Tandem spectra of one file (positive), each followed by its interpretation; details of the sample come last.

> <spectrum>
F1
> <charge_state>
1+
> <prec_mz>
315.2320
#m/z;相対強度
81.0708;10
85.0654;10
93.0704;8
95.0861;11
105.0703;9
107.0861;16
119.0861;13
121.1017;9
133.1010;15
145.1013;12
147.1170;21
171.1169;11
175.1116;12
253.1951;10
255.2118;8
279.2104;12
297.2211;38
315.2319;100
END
The ion is C21H31O2+. Class: Steroids and steroid derivatives. RT 4.5 min.
Chance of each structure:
16-Dehydropregnenolone, CC(=O)C1=CCC2C3CC=C4CC(O)CCC4(C)C3CCC12C as [M+H]+ (0.10)
5beta-dihydrodeoxycorticosterone, CC12CCC(=O)CC1CCC1C2CCC2(C)C(C(=O)CO)CCC12 as [M+H-H2O]+ (0.05)
something else (0.85)
Annotated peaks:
m/z 81.0708 C6H9+
m/z 85.0654 C5H9O+
m/z 93.0704 C7H9+
m/z 95.0861 C7H11+
m/z 105.0703 C8H9+
m/z 107.0861 C8H11+
m/z 119.0861 C9H11+
m/z 121.1017 C9H13+
m/z 133.1010 C10H13+
m/z 145.1013 C11H13+
m/z 147.1170 C11H15+
m/z 171.1169 C13H15+
m/z 175.1116 C12H15O+
m/z 253.1951 C19H25+
m/z 255.2118 C19H27+
m/z 279.2104 C21H27+
m/z 297.2211 C21H29O+
m/z 315.2319 C21H31O2+ (precursor)

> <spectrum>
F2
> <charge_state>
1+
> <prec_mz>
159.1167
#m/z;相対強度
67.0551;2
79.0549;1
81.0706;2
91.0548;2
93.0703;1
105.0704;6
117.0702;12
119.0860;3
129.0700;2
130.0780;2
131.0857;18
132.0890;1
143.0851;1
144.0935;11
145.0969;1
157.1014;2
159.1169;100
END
The ion is C12H15+. May be an in-source fragment. RT 4.5 min.
Annotated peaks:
m/z 67.0551 C5H7+
m/z 79.0549 C6H7+
m/z 81.0706 C6H9+
m/z 91.0548 C7H7+
m/z 93.0703 C7H9+
m/z 105.0704 C8H9+
m/z 117.0702 C9H9+
m/z 119.0860 C9H11+
m/z 129.0700 C10H9+
m/z 130.0780 C10H10+•
m/z 131.0857 C10H11+
m/z 143.0851 C11H11+
m/z 144.0935 C11H12+•
m/z 159.1169 C12H15+ (precursor)

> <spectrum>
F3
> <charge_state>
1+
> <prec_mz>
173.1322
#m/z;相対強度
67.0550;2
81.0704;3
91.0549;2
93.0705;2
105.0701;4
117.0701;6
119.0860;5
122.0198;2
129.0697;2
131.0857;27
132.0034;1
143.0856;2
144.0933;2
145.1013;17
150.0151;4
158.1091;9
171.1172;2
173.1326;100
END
The ion is C13H17+. RT 4.5 min.
Annotated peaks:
m/z 67.0550 C5H7+
m/z 81.0704 C6H9+
m/z 91.0549 C7H7+
m/z 93.0705 C7H9+
m/z 105.0701 C8H9+
m/z 117.0701 C9H9+
m/z 119.0860 C9H11+
m/z 129.0697 C10H9+
m/z 131.0857 C10H11+
m/z 143.0856 C11H11+
m/z 145.1013 C11H13+
m/z 158.1091 C12H14+•
m/z 173.1326 C13H17+ (precursor)

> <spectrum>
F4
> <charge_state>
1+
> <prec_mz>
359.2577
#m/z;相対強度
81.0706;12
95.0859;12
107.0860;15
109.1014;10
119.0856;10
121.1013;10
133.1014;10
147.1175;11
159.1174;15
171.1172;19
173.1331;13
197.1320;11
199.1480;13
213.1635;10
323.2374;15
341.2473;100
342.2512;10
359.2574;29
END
The ion is C23H35O3+. Class: Steroids and steroid derivatives. RT 4.6 min.
Annotated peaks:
m/z 81.0706 C6H9+
m/z 95.0859 C7H11+
m/z 107.0860 C8H11+
m/z 109.1014 C8H13+
m/z 119.0856 C9H11+
m/z 121.1013 C9H13+
m/z 133.1014 C10H13+
m/z 147.1175 C11H15+
m/z 159.1174 C12H15+
m/z 171.1172 C13H15+
m/z 173.1331 C13H17+
m/z 197.1320 C15H17+
m/z 199.1480 C15H19+
m/z 213.1635 C16H21+
m/z 323.2374 C23H31O+
m/z 341.2473 C23H33O2+
m/z 359.2574 C23H35O3+ (precursor)

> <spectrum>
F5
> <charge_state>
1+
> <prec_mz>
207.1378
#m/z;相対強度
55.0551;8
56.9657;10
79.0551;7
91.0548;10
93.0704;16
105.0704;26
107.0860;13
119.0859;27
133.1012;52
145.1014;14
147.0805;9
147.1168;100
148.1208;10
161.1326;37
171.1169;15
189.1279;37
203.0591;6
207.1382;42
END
The ion is C13H19O2+. RT 4.6 min.
Annotated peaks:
m/z 55.0551 C4H7+
m/z 79.0551 C6H7+
m/z 91.0548 C7H7+
m/z 93.0704 C7H9+
m/z 105.0704 C8H9+
m/z 107.0860 C8H11+
m/z 119.0859 C9H11+
m/z 133.1012 C10H13+
m/z 145.1014 C11H13+
m/z 147.0805 C10H11O+
m/z 147.1168 C11H15+
m/z 161.1326 C12H17+
m/z 171.1169 C13H15+
m/z 189.1279 C13H17O+
m/z 207.1382 C13H19O2+ (precursor)

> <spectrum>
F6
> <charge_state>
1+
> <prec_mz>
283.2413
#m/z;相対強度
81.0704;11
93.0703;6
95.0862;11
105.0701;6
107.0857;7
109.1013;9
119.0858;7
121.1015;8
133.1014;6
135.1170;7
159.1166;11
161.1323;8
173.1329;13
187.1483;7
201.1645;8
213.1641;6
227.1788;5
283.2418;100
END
The ion is C21H31+. RT 4.6 min.
Chance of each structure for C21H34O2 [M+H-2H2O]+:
C=CC1CCC2C3C(O)CC4CC(O)CCC4(C)C3CCC12C (0.13)
C=CC1CCC2C3CCC4CC(O)CCC4(C)C3CC(O)C12C (0.09)
something else (0.78)
Annotated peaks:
m/z 81.0704 C6H9+
m/z 93.0703 C7H9+
m/z 95.0862 C7H11+
m/z 105.0701 C8H9+
m/z 107.0857 C8H11+
m/z 109.1013 C8H13+
m/z 119.0858 C9H11+
m/z 121.1015 C9H13+
m/z 133.1014 C10H13+
m/z 135.1170 C10H15+
m/z 159.1166 C12H15+
m/z 161.1323 C12H17+
m/z 173.1329 C13H17+
m/z 187.1483 C14H19+
m/z 201.1645 C15H21+
m/z 213.1641 C16H21+
m/z 283.2418 C21H31+ (precursor)

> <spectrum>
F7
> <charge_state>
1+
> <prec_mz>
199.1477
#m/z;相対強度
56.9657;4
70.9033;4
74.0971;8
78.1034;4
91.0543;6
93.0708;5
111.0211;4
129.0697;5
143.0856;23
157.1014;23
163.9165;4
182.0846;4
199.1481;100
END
The ion is C15H19+. RT 4.7 min.
Chance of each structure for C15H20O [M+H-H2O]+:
alpha-hexylcinnamaldehyde, CCCCCCC(C=O)=Cc1ccccc1 (0.13)
something else (0.87)
Annotated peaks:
m/z 91.0543 C7H7+
m/z 93.0708 C7H9+
m/z 129.0697 C10H9+
m/z 143.0856 C11H11+
m/z 157.1014 C12H13+
m/z 199.1481 C15H19+ (precursor)

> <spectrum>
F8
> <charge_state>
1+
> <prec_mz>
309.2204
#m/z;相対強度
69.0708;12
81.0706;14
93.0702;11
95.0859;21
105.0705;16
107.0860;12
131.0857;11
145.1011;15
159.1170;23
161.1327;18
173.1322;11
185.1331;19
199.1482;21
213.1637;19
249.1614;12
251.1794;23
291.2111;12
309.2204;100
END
The ion is C22H29O+. RT 4.7 min.
Annotated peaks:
m/z 69.0708 C5H9+
m/z 81.0706 C6H9+
m/z 93.0702 C7H9+
m/z 95.0859 C7H11+
m/z 105.0705 C8H9+
m/z 107.0860 C8H11+
m/z 131.0857 C10H11+
m/z 145.1011 C11H13+
m/z 159.1170 C12H15+
m/z 161.1327 C12H17+
m/z 173.1322 C13H17+
m/z 185.1331 C14H17+
m/z 199.1482 C15H19+
m/z 213.1637 C16H21+
m/z 251.1794 C19H23+
m/z 291.2111 C22H27+
m/z 309.2204 C22H29O+ (precursor)

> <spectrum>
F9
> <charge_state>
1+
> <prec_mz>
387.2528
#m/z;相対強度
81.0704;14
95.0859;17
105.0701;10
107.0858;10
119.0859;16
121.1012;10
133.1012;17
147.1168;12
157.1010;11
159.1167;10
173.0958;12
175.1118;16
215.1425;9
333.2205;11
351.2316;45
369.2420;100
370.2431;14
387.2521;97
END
Level 3: related to the [M+H-H2O]+ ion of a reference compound, CC(CCC(=O)O)C1CCC2C3CC(=O)C4CC(O)CCC4(C)C3CCC12C, with +O -H2 (+13.9793 Da). That gives C24H35O4+. Treat the relationship as a lead only. RT 4.8 min.
Annotated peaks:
m/z 95.0859 C7H11+
m/z 105.0701 C8H9+
m/z 107.0858 C8H11+
m/z 119.0859 C9H11+
m/z 121.1012 C9H13+
m/z 133.1012 C10H13+
m/z 147.1168 C11H15+
m/z 157.1010 C12H13+
m/z 159.1167 C12H15+
m/z 173.0958 C12H13O+
m/z 175.1118 C12H15O+
m/z 351.2316 C24H31O2+
m/z 369.2420 C24H33O3+
m/z 387.2521 C24H35O4+ (precursor)

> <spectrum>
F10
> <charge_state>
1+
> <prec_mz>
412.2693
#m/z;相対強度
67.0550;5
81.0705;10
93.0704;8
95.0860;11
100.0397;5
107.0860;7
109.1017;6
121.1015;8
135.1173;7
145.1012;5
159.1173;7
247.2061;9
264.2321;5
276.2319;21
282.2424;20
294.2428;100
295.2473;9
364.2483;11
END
The ion is C22H38NO6+. RT 4.8 min.
Annotated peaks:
m/z 67.0550 C5H7+
m/z 81.0705 C6H9+
m/z 93.0704 C7H9+
m/z 95.0860 C7H11+
m/z 100.0397 C4H6NO2+
m/z 107.0860 C8H11+
m/z 109.1017 C8H13+
m/z 121.1015 C9H13+
m/z 135.1173 C10H15+
m/z 145.1012 C11H13+
m/z 159.1173 C12H15+
m/z 247.2061 C17H27O+
m/z 264.2321 C17H30NO+
m/z 276.2319 C18H30NO+
m/z 282.2424 C17H32NO2+
m/z 294.2428 C18H32NO2+
m/z 364.2483 C21H34NO4+

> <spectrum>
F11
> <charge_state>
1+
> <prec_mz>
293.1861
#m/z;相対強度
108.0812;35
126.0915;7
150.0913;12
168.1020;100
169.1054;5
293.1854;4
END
The ion is C16H25N2O3+. RT 4.9 min.
Annotated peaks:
m/z 108.0812 C7H10N+
m/z 126.0915 C7H12NO+
m/z 150.0913 C9H12NO+
m/z 168.1020 C9H14NO2+
m/z 293.1854 C16H25N2O3+ (precursor)

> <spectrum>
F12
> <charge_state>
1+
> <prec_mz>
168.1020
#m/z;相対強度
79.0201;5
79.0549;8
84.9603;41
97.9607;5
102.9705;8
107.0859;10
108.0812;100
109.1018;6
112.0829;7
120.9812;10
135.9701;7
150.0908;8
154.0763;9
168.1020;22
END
Likely formula C9H13NO2 ([M+H]+, ion C9H14NO2+). RT 4.9 min.
Annotated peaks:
m/z 79.0549 C6H7+
m/z 107.0859 C8H11+
m/z 108.0812 C7H10N+
m/z 109.1018 C8H13+
m/z 150.0908 C9H12NO+
m/z 168.1020 C9H14NO2+ (precursor)

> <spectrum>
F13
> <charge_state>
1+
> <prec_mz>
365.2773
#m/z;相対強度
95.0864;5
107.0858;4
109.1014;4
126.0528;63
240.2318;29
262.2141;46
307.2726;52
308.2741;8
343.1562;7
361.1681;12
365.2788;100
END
Lauramidopropyl betaine, CCCCCCCCCCCC(=O)NCCC[N+](C)(C)CC(=O)[O-] or a close isomer (C19H38N2O3, [M+Na]+). Class: Carboxylic acids and derivatives. RT 4.9 min.
Chance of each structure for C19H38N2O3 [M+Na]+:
Lauramidopropyl betaine, CCCCCCCCCCCC(=O)NCCC[N+](C)(C)CC(=O)[O-] (0.93)
something else (0.07)
Annotated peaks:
m/z 95.0864 C7H11+
m/z 107.0858 C8H11+
m/z 109.1014 C8H13+
m/z 126.0528 C4H9NNaO2+
m/z 240.2318 C15H30NO+
m/z 262.2141 C15H29NNaO+
m/z 307.2726 C17H36N2NaO+
m/z 365.2788 C19H38N2NaO3+ (precursor)

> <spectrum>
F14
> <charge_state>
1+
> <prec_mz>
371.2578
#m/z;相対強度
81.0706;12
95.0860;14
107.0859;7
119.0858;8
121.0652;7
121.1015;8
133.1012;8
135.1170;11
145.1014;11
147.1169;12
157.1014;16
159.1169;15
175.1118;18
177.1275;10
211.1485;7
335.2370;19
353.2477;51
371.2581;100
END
The ion is C24H35O3+. Class: Steroids and steroid derivatives. RT 4.9 min.
Annotated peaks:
m/z 81.0706 C6H9+
m/z 95.0860 C7H11+
m/z 107.0859 C8H11+
m/z 119.0858 C9H11+
m/z 121.0652 C8H9O+
m/z 121.1015 C9H13+
m/z 133.1012 C10H13+
m/z 135.1170 C10H15+
m/z 145.1014 C11H13+
m/z 147.1169 C11H15+
m/z 157.1014 C12H13+
m/z 159.1169 C12H15+
m/z 175.1118 C12H15O+
m/z 177.1275 C12H17O+
m/z 211.1485 C16H19+
m/z 335.2370 C24H31O+
m/z 353.2477 C24H33O2+
m/z 371.2581 C24H35O3+ (precursor)

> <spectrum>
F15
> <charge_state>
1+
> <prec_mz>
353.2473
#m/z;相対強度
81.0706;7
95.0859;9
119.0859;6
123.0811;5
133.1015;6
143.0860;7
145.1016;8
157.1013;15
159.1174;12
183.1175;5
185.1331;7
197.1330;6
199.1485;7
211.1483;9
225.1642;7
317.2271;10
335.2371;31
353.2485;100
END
Best ion formula, uncertain: C24H33O2+. RT 4.9 min.
Annotated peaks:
m/z 81.0706 C6H9+
m/z 95.0859 C7H11+
m/z 119.0859 C9H11+
m/z 123.0811 C8H11O+
m/z 133.1015 C10H13+
m/z 143.0860 C11H11+
m/z 145.1016 C11H13+
m/z 157.1013 C12H13+
m/z 159.1174 C12H15+
m/z 183.1175 C14H15+
m/z 185.1331 C14H17+
m/z 197.1330 C15H17+
m/z 199.1485 C15H19+
m/z 211.1483 C16H19+
m/z 225.1642 C17H21+
m/z 317.2271 C24H29+
m/z 335.2371 C24H31O+
m/z 353.2485 C24H33O2+ (precursor)

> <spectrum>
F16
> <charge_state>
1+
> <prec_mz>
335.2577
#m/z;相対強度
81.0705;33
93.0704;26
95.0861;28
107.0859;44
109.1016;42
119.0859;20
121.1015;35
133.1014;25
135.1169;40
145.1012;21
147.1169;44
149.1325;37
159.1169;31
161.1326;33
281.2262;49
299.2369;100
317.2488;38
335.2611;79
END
[M+H]+ of C21H34O3. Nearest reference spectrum 11-Keto-pregnanediol, CC(O)C1CCC2C3CCC4CC(O)CCC4(C)C3C(=O)CC12C; the fit is partial, so an isomer is as likely. (Steroids and steroid derivatives). RT 4.9 min.
Annotated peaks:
m/z 95.0861 C7H11+
m/z 107.0859 C8H11+
m/z 109.1016 C8H13+
m/z 119.0859 C9H11+
m/z 121.1015 C9H13+
m/z 133.1014 C10H13+
m/z 135.1169 C10H15+
m/z 145.1012 C11H13+
m/z 147.1169 C11H15+
m/z 149.1325 C11H17+
m/z 159.1169 C12H15+
m/z 161.1326 C12H17+
m/z 281.2262 C21H29+
m/z 299.2369 C21H31O+
m/z 317.2488 C21H33O2+
m/z 335.2611 C21H35O3+ (precursor)

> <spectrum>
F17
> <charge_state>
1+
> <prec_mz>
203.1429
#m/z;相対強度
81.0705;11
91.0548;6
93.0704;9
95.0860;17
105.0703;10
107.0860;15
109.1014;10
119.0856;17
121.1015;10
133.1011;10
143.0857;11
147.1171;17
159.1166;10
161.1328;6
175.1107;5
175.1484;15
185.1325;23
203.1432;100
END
The ion is C14H19O+. RT 5.0 min.
Annotated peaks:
m/z 81.0705 C6H9+
m/z 91.0548 C7H7+
m/z 93.0704 C7H9+
m/z 95.0860 C7H11+
m/z 105.0703 C8H9+
m/z 107.0860 C8H11+
m/z 109.1014 C8H13+
m/z 119.0856 C9H11+
m/z 121.1015 C9H13+
m/z 133.1011 C10H13+
m/z 143.0857 C11H11+
m/z 147.1171 C11H15+
m/z 159.1166 C12H15+
m/z 161.1328 C12H17+
m/z 175.1484 C13H19+
m/z 185.1325 C14H17+
m/z 203.1432 C14H19O+ (precursor)

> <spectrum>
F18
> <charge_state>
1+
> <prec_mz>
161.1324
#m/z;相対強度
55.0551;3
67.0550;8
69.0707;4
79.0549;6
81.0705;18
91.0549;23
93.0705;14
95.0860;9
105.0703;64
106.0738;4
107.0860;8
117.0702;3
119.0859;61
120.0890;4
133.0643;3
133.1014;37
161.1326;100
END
The ion is C12H17+. RT 5.0 min.
Annotated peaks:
m/z 55.0551 C4H7+
m/z 67.0550 C5H7+
m/z 69.0707 C5H9+
m/z 79.0549 C6H7+
m/z 81.0705 C6H9+
m/z 91.0549 C7H7+
m/z 93.0705 C7H9+
m/z 95.0860 C7H11+
m/z 105.0703 C8H9+
m/z 107.0860 C8H11+
m/z 117.0702 C9H9+
m/z 119.0859 C9H11+
m/z 133.1014 C10H13+
m/z 161.1326 C12H17+ (precursor)

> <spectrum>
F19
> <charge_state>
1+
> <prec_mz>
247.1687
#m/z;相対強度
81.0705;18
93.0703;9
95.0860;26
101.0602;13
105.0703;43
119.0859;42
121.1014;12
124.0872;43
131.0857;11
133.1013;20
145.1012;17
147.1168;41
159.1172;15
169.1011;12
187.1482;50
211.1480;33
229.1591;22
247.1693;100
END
The ion is C16H23O2+. RT 5.1 min.
Annotated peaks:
m/z 81.0705 C6H9+
m/z 93.0703 C7H9+
m/z 95.0860 C7H11+
m/z 101.0602 C5H9O2+
m/z 105.0703 C8H9+
m/z 119.0859 C9H11+
m/z 121.1014 C9H13+
m/z 131.0857 C10H11+
m/z 133.1013 C10H13+
m/z 145.1012 C11H13+
m/z 147.1168 C11H15+
m/z 159.1172 C12H15+
m/z 169.1011 C13H13+
m/z 187.1482 C14H19+
m/z 211.1480 C16H19+
m/z 229.1591 C16H21O+
m/z 247.1693 C16H23O2+ (precursor)

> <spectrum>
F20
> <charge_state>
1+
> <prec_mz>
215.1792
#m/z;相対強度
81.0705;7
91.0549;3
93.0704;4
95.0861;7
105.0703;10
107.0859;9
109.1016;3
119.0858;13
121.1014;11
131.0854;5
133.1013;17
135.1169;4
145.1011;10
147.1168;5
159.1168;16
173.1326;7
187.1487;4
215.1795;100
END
The ion is C16H23+. May be an in-source fragment. RT 5.1 min.
Annotated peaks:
m/z 81.0705 C6H9+
m/z 91.0549 C7H7+
m/z 93.0704 C7H9+
m/z 95.0861 C7H11+
m/z 105.0703 C8H9+
m/z 107.0859 C8H11+
m/z 109.1016 C8H13+
m/z 119.0858 C9H11+
m/z 121.1014 C9H13+
m/z 131.0854 C10H11+
m/z 133.1013 C10H13+
m/z 135.1169 C10H15+
m/z 145.1011 C11H13+
m/z 147.1168 C11H15+
m/z 159.1168 C12H15+
m/z 173.1326 C13H17+
m/z 187.1487 C14H19+
m/z 215.1795 C16H23+ (precursor)

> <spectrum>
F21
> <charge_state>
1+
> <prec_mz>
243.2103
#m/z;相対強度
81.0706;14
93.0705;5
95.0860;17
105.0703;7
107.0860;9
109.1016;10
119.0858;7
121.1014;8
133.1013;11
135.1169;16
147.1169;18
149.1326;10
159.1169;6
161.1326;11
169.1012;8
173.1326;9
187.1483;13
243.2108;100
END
The ion is C18H27+. RT 5.1 min.
Annotated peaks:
m/z 81.0706 C6H9+
m/z 93.0705 C7H9+
m/z 95.0860 C7H11+
m/z 105.0703 C8H9+
m/z 107.0860 C8H11+
m/z 109.1016 C8H13+
m/z 119.0858 C9H11+
m/z 121.1014 C9H13+
m/z 133.1013 C10H13+
m/z 135.1169 C10H15+
m/z 147.1169 C11H15+
m/z 149.1326 C11H17+
m/z 159.1169 C12H15+
m/z 161.1326 C12H17+
m/z 173.1326 C13H17+
m/z 187.1483 C14H19+
m/z 243.2108 C18H27+ (precursor)

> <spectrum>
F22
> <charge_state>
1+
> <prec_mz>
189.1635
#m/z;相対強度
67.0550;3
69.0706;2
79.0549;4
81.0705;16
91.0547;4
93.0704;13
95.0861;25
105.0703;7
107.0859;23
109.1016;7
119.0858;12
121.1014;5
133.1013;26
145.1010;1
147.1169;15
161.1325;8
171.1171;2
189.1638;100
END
The ion is C14H21+. RT 5.1 min.
Annotated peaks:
m/z 67.0550 C5H7+
m/z 69.0706 C5H9+
m/z 79.0549 C6H7+
m/z 81.0705 C6H9+
m/z 91.0547 C7H7+
m/z 93.0704 C7H9+
m/z 95.0861 C7H11+
m/z 105.0703 C8H9+
m/z 107.0859 C8H11+
m/z 109.1016 C8H13+
m/z 119.0858 C9H11+
m/z 121.1014 C9H13+
m/z 133.1013 C10H13+
m/z 145.1010 C11H13+
m/z 147.1169 C11H15+
m/z 161.1325 C12H17+
m/z 189.1638 C14H21+ (precursor)

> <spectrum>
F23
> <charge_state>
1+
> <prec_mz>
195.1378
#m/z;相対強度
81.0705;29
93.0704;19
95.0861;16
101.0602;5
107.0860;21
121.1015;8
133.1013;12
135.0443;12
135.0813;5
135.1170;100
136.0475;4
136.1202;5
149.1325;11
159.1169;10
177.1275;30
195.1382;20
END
The ion is C12H19O2+. Class: Lactones. RT 5.1 min.
Annotated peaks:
m/z 81.0705 C6H9+
m/z 93.0704 C7H9+
m/z 95.0861 C7H11+
m/z 101.0602 C5H9O2+
m/z 107.0860 C8H11+
m/z 121.1015 C9H13+
m/z 133.1013 C10H13+
m/z 135.0813 C9H11O+
m/z 135.1170 C10H15+
m/z 149.1325 C11H17+
m/z 159.1169 C12H15+
m/z 177.1275 C12H17O+
m/z 195.1382 C12H19O2+ (precursor)

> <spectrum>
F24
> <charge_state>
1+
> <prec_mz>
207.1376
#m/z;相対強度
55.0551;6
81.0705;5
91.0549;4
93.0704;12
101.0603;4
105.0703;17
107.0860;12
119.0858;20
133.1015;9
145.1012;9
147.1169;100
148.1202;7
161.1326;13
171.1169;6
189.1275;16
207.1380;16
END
The ion is C13H19O2+. RT 5.1 min.
Annotated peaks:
m/z 55.0551 C4H7+
m/z 81.0705 C6H9+
m/z 91.0549 C7H7+
m/z 93.0704 C7H9+
m/z 101.0603 C5H9O2+
m/z 105.0703 C8H9+
m/z 107.0860 C8H11+
m/z 119.0858 C9H11+
m/z 133.1015 C10H13+
m/z 145.1012 C11H13+
m/z 147.1169 C11H15+
m/z 161.1326 C12H17+
m/z 171.1169 C13H15+
m/z 189.1275 C13H17O+
m/z 207.1380 C13H19O2+ (precursor)

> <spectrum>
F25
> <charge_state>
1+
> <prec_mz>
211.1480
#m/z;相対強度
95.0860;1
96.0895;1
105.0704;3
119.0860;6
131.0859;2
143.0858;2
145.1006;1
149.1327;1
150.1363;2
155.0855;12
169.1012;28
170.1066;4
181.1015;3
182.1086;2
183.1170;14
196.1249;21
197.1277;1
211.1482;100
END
The ion is C16H19+. RT 5.1 min.
Annotated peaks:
m/z 95.0860 C7H11+
m/z 105.0704 C8H9+
m/z 119.0860 C9H11+
m/z 131.0859 C10H11+
m/z 143.0858 C11H11+
m/z 145.1006 C11H13+
m/z 155.0855 C12H11+
m/z 169.1012 C13H13+
m/z 181.1015 C14H13+
m/z 183.1170 C14H15+
m/z 196.1249 C15H16+•
m/z 211.1482 C16H19+ (precursor)

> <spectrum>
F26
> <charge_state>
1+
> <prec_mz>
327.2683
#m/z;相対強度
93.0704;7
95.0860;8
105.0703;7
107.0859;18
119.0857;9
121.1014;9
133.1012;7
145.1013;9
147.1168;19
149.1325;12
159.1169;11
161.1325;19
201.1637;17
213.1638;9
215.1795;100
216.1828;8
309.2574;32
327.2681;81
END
The ion is C23H35O+. Class: Steroids and steroid derivatives. RT 5.1 min.
Annotated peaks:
m/z 93.0704 C7H9+
m/z 95.0860 C7H11+
m/z 105.0703 C8H9+
m/z 107.0859 C8H11+
m/z 119.0857 C9H11+
m/z 121.1014 C9H13+
m/z 133.1012 C10H13+
m/z 145.1013 C11H13+
m/z 147.1168 C11H15+
m/z 149.1325 C11H17+
m/z 159.1169 C12H15+
m/z 161.1325 C12H17+
m/z 201.1637 C15H21+
m/z 213.1638 C16H21+
m/z 215.1795 C16H23+
m/z 309.2574 C23H33+
m/z 327.2681 C23H35O+ (precursor)

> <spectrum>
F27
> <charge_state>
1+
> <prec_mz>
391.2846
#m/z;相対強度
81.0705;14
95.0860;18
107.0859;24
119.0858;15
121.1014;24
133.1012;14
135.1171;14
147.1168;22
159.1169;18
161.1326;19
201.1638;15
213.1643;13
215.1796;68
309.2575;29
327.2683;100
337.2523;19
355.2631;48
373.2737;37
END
[M+H]+ of 12-Ketolithocholic acid (C24H38O4); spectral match. CC(CCC(=O)O)C1CCC2C3CCC4CC(O)CCC4(C)C3CC(=O)C12C. Class: Steroids and steroid derivatives. RT 5.1 min.
Annotated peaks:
m/z 95.0860 C7H11+
m/z 107.0859 C8H11+
m/z 119.0858 C9H11+
m/z 121.1014 C9H13+
m/z 133.1012 C10H13+
m/z 135.1171 C10H15+
m/z 147.1168 C11H15+
m/z 159.1169 C12H15+
m/z 161.1326 C12H17+
m/z 201.1638 C15H21+
m/z 213.1643 C16H21+
m/z 215.1796 C16H23+
m/z 309.2575 C23H33+
m/z 327.2683 C23H35O+
m/z 337.2523 C24H33O+
m/z 355.2631 C24H35O2+
m/z 373.2737 C24H37O3+

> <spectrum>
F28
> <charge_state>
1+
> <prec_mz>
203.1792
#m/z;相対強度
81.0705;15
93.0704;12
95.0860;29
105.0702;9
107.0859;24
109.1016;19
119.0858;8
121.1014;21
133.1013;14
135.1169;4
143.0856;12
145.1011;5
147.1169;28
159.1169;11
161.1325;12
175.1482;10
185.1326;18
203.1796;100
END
The ion is C15H23+. RT 5.1 min.
Annotated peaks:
m/z 81.0705 C6H9+
m/z 93.0704 C7H9+
m/z 95.0860 C7H11+
m/z 105.0702 C8H9+
m/z 107.0859 C8H11+
m/z 109.1016 C8H13+
m/z 119.0858 C9H11+
m/z 121.1014 C9H13+
m/z 133.1013 C10H13+
m/z 135.1169 C10H15+
m/z 145.1011 C11H13+
m/z 147.1169 C11H15+
m/z 159.1169 C12H15+
m/z 161.1325 C12H17+
m/z 175.1482 C13H19+
m/z 203.1796 C15H23+ (precursor)

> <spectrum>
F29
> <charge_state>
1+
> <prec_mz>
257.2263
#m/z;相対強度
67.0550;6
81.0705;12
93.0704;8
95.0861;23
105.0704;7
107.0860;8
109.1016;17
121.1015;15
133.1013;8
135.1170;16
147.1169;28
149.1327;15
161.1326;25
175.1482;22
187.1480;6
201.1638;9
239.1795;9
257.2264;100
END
The ion is C19H29+. Class: Steroids and steroid derivatives. RT 5.1 min.
Chance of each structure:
Androstane-3,17-diol, CC12CCC3C(CCC4CC(O)CCC43C)C1CCC2O as [M+H-2H2O]+ (0.17)
CC12CCCC1C1CC=C3CC(O)CCC3(C)C1CC2 as [M+H-H2O]+ (0.09)
CC12CCCC=C1CCC1C2CCC2(C)C(O)CCC12 as [M+H-H2O]+ (0.09)
something else (0.65)
Annotated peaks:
m/z 67.0550 C5H7+
m/z 81.0705 C6H9+
m/z 93.0704 C7H9+
m/z 95.0861 C7H11+
m/z 105.0704 C8H9+
m/z 107.0860 C8H11+
m/z 109.1016 C8H13+
m/z 121.1015 C9H13+
m/z 133.1013 C10H13+
m/z 135.1170 C10H15+
m/z 147.1169 C11H15+
m/z 149.1327 C11H17+
m/z 161.1326 C12H17+
m/z 175.1482 C13H19+
m/z 187.1480 C14H19+
m/z 201.1638 C15H21+
m/z 257.2264 C19H29+ (precursor)

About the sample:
Source: Rattus norvegicus
Mass spectrometer: Q Exactive
Latitude and longitude as deposited: 42.06 N, 87.67 W
Extract: methanol-water methanol-water (1:1)
Treatment: prebiotic diet (GOS and polydextrose)
Sleep: ad libitum
Time: time point 4
Strain: Sprague Dawley
Material: feces
Method: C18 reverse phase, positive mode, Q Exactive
Project: ONR Primary - Stool and Plasma
